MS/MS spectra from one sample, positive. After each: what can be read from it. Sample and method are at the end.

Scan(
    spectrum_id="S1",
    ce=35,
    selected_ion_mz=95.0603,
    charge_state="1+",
    peaks={95.060: (100, "C5H7N2+ precursor"), 91.106: 4, 80.942: 5, 79.088: 4, 78.034: (13, "C5H4N+ loss of NH3"), 68.049: (13, "C4H6N+ loss of HCN"), 67.054: 15, 55.054: (7, "C4H7+ loss of CN2"), 54.034: (31, "C3H4N+ loss of C2H3N"), 53.992: 4}
)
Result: Composition C5H7N2+; not identified further. Possibly formed in the source. Observed at 5.9 min.

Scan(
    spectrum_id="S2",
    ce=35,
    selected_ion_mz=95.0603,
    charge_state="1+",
    peaks={95.060: (100, "C5H7N2+ precursor"), 78.034: (9, "C5H4N+ loss of NH3"), 77.992: 6, 68.049: (12, "C4H6N+ loss of HCN"), 67.054: 12, 54.034: (36, "C3H4N+ loss of C2H3N")}
)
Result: Composition C5H7N2+; not identified further. Observed at 5.7 min.

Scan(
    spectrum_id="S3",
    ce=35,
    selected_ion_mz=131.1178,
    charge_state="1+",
    peaks={131.118: (100, "C6H15N2O+ precursor"), 129.102: 3, 114.091: 1, 113.107: (3, "C6H13N2+ loss of H2O"), 113.071: 1, 91.054: 1, 88.076: (16, "C4H10NO+ loss of C2H5N"), 88.041: 1, 87.092: 2, 86.060: 2, 85.076: 1, 84.081: (4, "C5H10N+ loss of CH5NO"), 84.068: 2, 72.081: 1, 72.044: 1, 70.065: (8, "C4H8N+ loss of C2H7NO"), 68.995: 1, 68.049: 1, 58.073: 1, 58.065: (1, "C3H8N+ loss of C3H7NO"), 57.070: 1, 56.049: (3, "C3H6N+ loss of C3H9NO")}
)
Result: Level 3: C6H14N2O | [M+H]+ | 1-Piperazineethanol or isomer | OCCN1CCNCC1. Observed at 5.9 min.

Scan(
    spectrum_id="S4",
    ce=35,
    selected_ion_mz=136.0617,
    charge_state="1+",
    peaks={136.062: (100, "C5H6N5+ precursor"), 119.035: (18, "C5H3N4+ loss of NH3"), 109.051: (1, "C4H5N4+ loss of HCN"), 94.040: (3, "C4H4N3+ loss of CH2N2"), 92.024: (3, "C4H2N3+ loss of CH4N2"), 67.029: (1, "C3H3N2+ loss of C2H3N3")}
)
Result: Level 2: Adenine | C5H5N5 | [M+H]+ | Nc1ncnc2[nH]cnc12 Stereochemistry is not determined. Observed at 5.8 min.

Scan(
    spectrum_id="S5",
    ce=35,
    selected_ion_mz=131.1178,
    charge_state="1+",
    peaks={131.118: (100, "C6H15N2O+ precursor"), 129.102: 3, 114.055: 1, 113.107: (3, "C6H13N2+ loss of H2O"), 113.071: 2, 103.917: 1, 100.075: 1, 88.076: (17, "C4H10NO+ loss of C2H5N"), 87.092: 1, 86.060: 3, 85.076: 2, 84.081: (4, "C5H10N+ loss of CH5NO"), 84.068: 2, 70.065: (10, "C4H8N+ loss of C2H7NO"), 68.995: 1, 58.073: 1, 58.065: (2, "C3H8N+ loss of C3H7NO"), 56.049: (2, "C3H6N+ loss of C3H9NO"), 53.976: 1}
)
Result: [M+H]+ of C6H14N2O. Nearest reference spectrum 1-Piperazineethanol, C(O)CN1CCNCC1; the fit is partial, so an isomer is as likely. Observed at 5.9 min.

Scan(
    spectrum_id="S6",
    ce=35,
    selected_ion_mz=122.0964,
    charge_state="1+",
    peaks={122.096: (100, "C8H12N+ precursor"), 107.073: (4, "C7H9N+•"), 106.065: (2, "C7H8N+ loss of CH4"), 105.061: 1, 104.071: 1, 96.995: 1, 95.049: 2, 94.065: (1, "C6H8N+ loss of C2H4"), 81.070: (2, "C6H9+ loss of C2H3N"), 81.045: 1, 79.054: (6, "C6H7+ loss of C2H5N"), 56.049: (1, "C3H6N+ loss of C5H6"), 53.039: (2, "C4H5+ loss of C4H7N")}
)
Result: C8H12N+; most likely C8H11N as [M+H]+. No structure assigned. Likely class: Pyridines and derivatives. Observed at 5.8 min.
Chance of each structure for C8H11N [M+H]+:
- 2,4,6-Trimethylpyridine, Cc1cc(C)nc(C)c1, p=0.32
- 2,3,6-trimethylpyridine, Cc1ccc(C)c(C)n1, p=0.06
- none of these, p=0.62

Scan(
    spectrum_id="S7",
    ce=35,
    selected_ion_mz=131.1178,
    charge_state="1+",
    peaks={131.118: (100, "C6H15N2O+ precursor"), 129.102: 3, 114.055: 1, 113.107: (3, "C6H13N2+ loss of H2O"), 113.071: 1, 91.054: 1, 88.076: (17, "C4H10NO+ loss of C2H5N"), 87.092: 2, 86.060: 2, 85.076: 2, 84.081: (5, "C5H10N+ loss of CH5NO"), 84.068: 2, 72.081: 1, 72.044: 1, 70.065: (12, "C4H8N+ loss of C2H7NO"), 58.065: (2, "C3H8N+ loss of C3H7NO"), 56.049: (3, "C3H6N+ loss of C3H9NO")}
)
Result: C6H14N2O, [M+H]+: 1-Piperazineethanol or an isomer (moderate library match). C1CNCCN1CCO. Observed at 5.8 min.

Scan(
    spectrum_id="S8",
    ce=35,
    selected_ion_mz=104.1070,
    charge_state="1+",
    peaks={104.107: (100, "C5H14NO+ precursor"), 87.044: 4, 72.081: (2, "C4H10N+ loss of CH4O"), 60.081: (35, "C3H10N+ loss of C2H4O"), 59.073: 2, 58.065: (38, "C3H8N+ loss of C2H6O")}
)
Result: Composition C5H14NO+; not identified further. Likely class: Organonitrogen compounds. Observed at 5.8 min.

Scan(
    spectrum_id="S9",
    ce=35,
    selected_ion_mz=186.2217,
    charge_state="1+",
    peaks={186.222: (100, "C12H28N+ precursor"), 167.938: 1, 130.159: (21, "C8H20N+ (*N(CCCC)CCCC)"), 128.143: (1, "C8H18N+ (*N(CCCC)CCCC)"), 86.096: (1, "C5H12N+"), 74.096: (5, "C4H12N+"), 57.070: (8, "C4H9+ (*CCCC)")}
)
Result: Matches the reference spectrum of Tributylamine. Formula C12H27N, ion [M+H]+, structure CCCCN(CCCC)CCCC. Isomers are not excluded. Observed at 5.8 min.

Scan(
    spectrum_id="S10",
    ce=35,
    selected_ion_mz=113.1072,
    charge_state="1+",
    peaks={113.107: (100, "C6H13N2+ precursor"), 85.076: 1, 84.081: (4, "C5H10N+ loss of CH3N"), 84.068: 1, 71.060: 1, 70.065: (2, "C4H8N+ loss of C2H5N"), 69.045: 3, 58.065: (1, "C3H8N+ loss of C3H5N"), 56.049: (3, "C3H6N+ loss of C3H7N")}
)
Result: Level 3: C6H12N2 | [M+H]+ | 1,4-Diazabicyclo[2.2.2]octane or isomer | C1CN2CCN1CC2. Observed at 5.8 min.

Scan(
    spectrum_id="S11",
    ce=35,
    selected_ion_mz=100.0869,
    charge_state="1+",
    peaks={100.087: (65, "C4H10N3+ precursor"), 83.060: (68, "C4H7N2+ loss of NH3"), 71.060: (100, "C3H7N2+ loss of CH3N"), 59.060: (97, "C2H7N2+ loss of C2H3N"), 58.065: (12, "C3H8N+ loss of CH2N2"), 57.045: (5, "C2H5N2+ loss of C2H5N"), 56.049: (15, "C3H6N+ loss of CH4N2"), 55.054: 18}
)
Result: Composition C4H10N3+; not identified further. Observed at 5.9 min.

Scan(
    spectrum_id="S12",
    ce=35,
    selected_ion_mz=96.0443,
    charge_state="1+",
    peaks={96.044: (100, "C5H6NO+ precursor"), 78.034: (5, "C5H4N+ loss of H2O"), 68.049: (6, "C4H6N+ loss of CO")}
)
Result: Composition C5H6NO+; not identified further. Possibly formed in the source. Observed at 5.8 min.

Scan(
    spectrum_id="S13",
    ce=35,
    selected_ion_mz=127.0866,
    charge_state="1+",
    peaks={127.087: (100, "C6H11N2O+ precursor"), 110.060: (3, "C6H8NO+ loss of NH3"), 99.092: (4, "C5H11N2+ loss of CO"), 99.055: (4, "C4H7N2O+ loss of C2H4"), 98.060: (7, "C5H8NO+ loss of CH3N"), 97.076: (6, "C5H9N2+ loss of CH2O"), 86.060: (3, "C4H8NO+ loss of C2H3N"), 85.051: 3, 84.081: (4, "C5H10N+ loss of HNCO"), 82.065: (3, "C5H8N+ loss of CH3NO"), 82.029: (5, "C4H4NO+ loss of C2H7N"), 70.065: (6, "C4H8N+ loss of C2H3NO"), 64.903: 3, 60.037: 3, 56.083: 3, 56.049: (19, "C3H6N+ loss of C3H5NO")}
)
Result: Composition C6H11N2O+; not identified further. Observed at 5.8 min.

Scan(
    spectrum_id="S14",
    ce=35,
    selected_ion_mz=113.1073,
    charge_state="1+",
    peaks={97.076: (4, "C5H9N2+ loss of CH4"), 87.092: (100, "C4H11N2+ loss of C2H2"), 71.060: (7, "C3H7N2+ loss of C3H6"), 70.065: (9, "C4H8N+ loss of C2H5N")}
)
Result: Composition C6H13N2+; not identified further. Possibly formed in the source. Observed at 5.8 min.

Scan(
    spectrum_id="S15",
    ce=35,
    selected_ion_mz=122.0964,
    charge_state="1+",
    peaks={122.097: (100, "C8H12N+ precursor"), 107.073: (3, "C7H9N+•"), 106.065: (2, "C7H8N+ loss of CH4"), 105.061: 1, 95.049: 2, 94.065: (1, "C6H8N+ loss of C2H4"), 93.057: (1, "C6H7N+•"), 83.890: 1, 81.070: (1, "C6H9+ loss of C2H3N"), 80.948: 3, 80.049: (1, "C5H6N+ loss of C3H6"), 79.054: (7, "C6H7+ loss of C2H5N"), 66.046: 1, 57.034: 1, 56.049: (2, "C3H6N+ loss of C5H6"), 53.039: (2, "C4H5+ loss of C4H7N")}
)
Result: C8H12N+; most likely C8H11N as [M+H]+. No structure assigned. Likely class: Pyridines and derivatives. Observed at 5.9 min.
Chance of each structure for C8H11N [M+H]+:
- 2,4,6-Trimethylpyridine, Cc1cc(C)nc(C)c1, p=0.31
- 2,3,6-trimethylpyridine, Cc1ccc(C)c(C)n1, p=0.06
- none of these, p=0.63

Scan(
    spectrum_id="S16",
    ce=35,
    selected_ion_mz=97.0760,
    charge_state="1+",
    peaks={97.076: (100, "C5H9N2+ precursor"), 82.052: 2, 80.013: 2, 70.065: (12, "C4H8N+ loss of HCN"), 69.045: (7, "C3H5N2+ loss of C2H4"), 59.049: 1, 56.049: (5, "C3H6N+ loss of C2H3N"), 55.054: (2, "C4H7+ loss of CH2N2")}
)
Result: Composition C5H9N2+; not identified further. Observed at 5.9 min.

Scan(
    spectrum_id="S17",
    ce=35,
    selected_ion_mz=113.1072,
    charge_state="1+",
    peaks={97.076: (100, "C5H9N2+ loss of CH4"), 82.053: 5, 80.050: 10, 70.065: (8, "C4H8N+ loss of C2H5N"), 70.029: 6}
)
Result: Composition C6H13N2+; not identified further. Possibly formed in the source. Observed at 5.9 min.

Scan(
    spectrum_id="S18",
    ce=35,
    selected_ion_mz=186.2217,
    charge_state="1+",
    peaks={186.222: (100, "C12H28N+ precursor"), 168.047: 1, 130.159: (22, "C8H20N+ (*N(CCCC)CCCC)"), 130.024: 1, 128.143: (2, "C8H18N+ (*N(CCCC)CCCC)"), 86.097: (1, "C5H12N+"), 74.096: (5, "C4H12N+"), 57.070: (8, "C4H9+ (*CCCC)")}
)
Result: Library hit: Tributylamine; C12H27N; [M+H]+; CCCCN(CCCC)CCCC. Observed at 5.9 min.

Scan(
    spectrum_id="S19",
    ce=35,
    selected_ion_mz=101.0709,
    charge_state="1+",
    peaks={101.071: (100, "C4H9N2O+ precursor"), 99.091: 1, 84.044: (25, "C4H6NO+ loss of NH3"), 83.060: (14, "C4H7N2+ loss of H2O"), 72.064: 3, 72.044: (2, "C3H6NO+ loss of CH3N"), 71.060: (1, "C3H7N2+ loss of CH2O"), 60.044: (7, "C2H6NO+ loss of C2H3N"), 59.060: (9, "C2H7N2+ loss of C2H2O"), 58.065: (7, "C3H8N+ loss of HNCO"), 56.049: (14, "C3H6N+ loss of CH3NO"), 54.034: (1, "C3H4N+ loss of CH5NO")}
)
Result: C4H9N2O+; most likely C4H8N2O as [M+H]+. No structure assigned. Observed at 5.9 min.

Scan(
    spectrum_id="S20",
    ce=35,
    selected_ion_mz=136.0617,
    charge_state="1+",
    peaks={136.062: (100, "C5H6N5+ precursor"), 119.035: (23, "C5H3N4+ loss of NH3"), 109.051: (1, "C4H5N4+ loss of HCN"), 94.040: (4, "C4H4N3+ loss of CH2N2"), 92.024: (3, "C4H2N3+ loss of CH4N2"), 67.029: (1, "C3H3N2+ loss of C2H3N3")}
)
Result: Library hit: Adenine; C5H5N5; [M+H]+; Nc1ncnc2[nH]cnc12. A positional isomer or stereoisomer could give the same spectrum. Observed at 5.9 min.

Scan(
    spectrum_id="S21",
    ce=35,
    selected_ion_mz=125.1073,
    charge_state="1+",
    peaks={112.898: 16, 110.071: 20, 110.060: 32, 99.092: (22, "C5H11N2+ loss of C2H2"), 99.055: 25, 98.060: 29, 97.076: (32, "C5H9N2+ loss of C2H4"), 86.060: 17, 84.081: (62, "C5H10N+ loss of C2H3N"), 83.061: (16, "C4H7N2+ loss of C3H6"), 82.065: (22, "C5H8N+ loss of C2H5N"), 82.029: 23, 70.065: (20, "C4H8N+ loss of C3H5N"), 56.049: (100, "C3H6N+ loss of C4H7N")}
)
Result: Composition C7H13N2+; not identified further. Observed at 5.9 min.

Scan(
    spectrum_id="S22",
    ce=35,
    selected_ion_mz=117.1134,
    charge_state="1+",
    peaks={59.060: (100, "C2H7N2+ loss of C2H6N2")}
)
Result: Composition C4H13N4+; not identified further. Observed at 5.8 min.

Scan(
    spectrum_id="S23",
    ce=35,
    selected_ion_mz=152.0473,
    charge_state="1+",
    peaks={152.048: (100, "C6H11KNO+ precursor"), 134.060: 9, 124.076: 11, 110.071: 3, 110.060: 4, 108.081: 4, 107.073: 4, 107.060: 3, 106.065: 10, 91.054: 4, 83.966: 2, 59.073: 53, 58.065: (54, "C3H8N+ loss of C3H3KO")}
)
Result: Composition C6H11KNO+; not identified further. This ion alone may not settle the call. Observed at 5.8 min.

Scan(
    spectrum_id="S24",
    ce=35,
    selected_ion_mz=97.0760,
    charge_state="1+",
    peaks={97.076: (100, "C5H9N2+ precursor"), 82.053: 4, 80.013: 4, 70.065: (15, "C4H8N+ loss of HCN"), 69.045: (10, "C3H5N2+ loss of C2H4"), 59.076: 2, 56.049: (7, "C3H6N+ loss of C2H3N"), 50.933: 2}
)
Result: Composition C5H9N2+; not identified further. Observed at 5.8 min.

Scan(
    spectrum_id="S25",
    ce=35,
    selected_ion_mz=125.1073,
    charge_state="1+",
    peaks={125.107: (100, "C7H13N2+ precursor"), 119.844: 2, 112.983: 2, 110.084: 18, 109.076: (16, "C6H9N2+ loss of CH4"), 107.060: 7, 97.076: (5, "C5H9N2+ loss of C2H4"), 95.060: (4, "C5H7N2+ loss of C2H6"), 83.061: (4, "C4H7N2+ loss of C3H6"), 82.050: 4, 81.047: 3, 80.049: (3, "C5H6N+ loss of C2H7N"), 69.045: (14, "C3H5N2+ loss of C4H8"), 63.970: 2, 58.047: 2, 57.070: (5, "C4H9+ loss of C3H4N2"), 56.049: (3, "C3H6N+ loss of C4H7N")}
)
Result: Composition C7H13N2+; not identified further. Observed at 5.8 min.

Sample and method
Sample origin: Homo sapiens
Acquired on: Thermo Orbitrap Fusion Lumos Tribrid
Material: pre-infusion CD19 CAR-T cells
Method: HILIC positive mode
Clinical group: leukemia
Sample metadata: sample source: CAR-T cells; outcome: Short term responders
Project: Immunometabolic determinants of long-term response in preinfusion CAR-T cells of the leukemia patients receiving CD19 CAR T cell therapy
